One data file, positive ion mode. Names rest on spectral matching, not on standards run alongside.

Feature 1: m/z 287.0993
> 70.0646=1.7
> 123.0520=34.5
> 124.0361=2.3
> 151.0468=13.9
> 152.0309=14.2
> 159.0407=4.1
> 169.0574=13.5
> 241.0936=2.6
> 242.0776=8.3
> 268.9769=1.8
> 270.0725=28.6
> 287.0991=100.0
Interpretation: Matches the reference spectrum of Phenylacetylglutamine. Formula C13H16N2O4, ion [M+Na]+, structure NC(=O)CCC(NC(=O)Cc1ccccc1)C(=O)O. Compound class: Carboxylic acids and derivatives. It comes off at 7.9 min.

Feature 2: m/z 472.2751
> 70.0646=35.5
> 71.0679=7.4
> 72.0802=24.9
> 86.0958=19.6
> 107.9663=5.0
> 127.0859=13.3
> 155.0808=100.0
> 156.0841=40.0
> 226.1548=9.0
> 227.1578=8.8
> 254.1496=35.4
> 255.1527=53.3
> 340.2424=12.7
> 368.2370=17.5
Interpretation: Likely formula C21H37N5O7 ([M+H]+, ion C21H38N5O7+). Class: Polypeptides. (p = 0.97). It comes off at 8.2 min.

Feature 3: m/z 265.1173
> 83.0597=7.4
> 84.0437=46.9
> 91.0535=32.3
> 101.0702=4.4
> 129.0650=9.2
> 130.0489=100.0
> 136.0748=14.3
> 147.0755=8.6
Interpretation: Putatively Phenylacetylglutamine (C13H16N2O4, [M+H]+): NC(=O)CCC(NC(=O)Cc1ccccc1)C(=O)O. It comes off at 7.9 min.

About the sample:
Sample origin: Homo sapiens
MS platform: Orbitrap Fusion Lumos
Group: suite 3 material B
Method: C18 HSS T3, positive mode
Extract: cold ethanol protein precipitation
Material: plasma (NIST RM 8231 suite)
Dataset: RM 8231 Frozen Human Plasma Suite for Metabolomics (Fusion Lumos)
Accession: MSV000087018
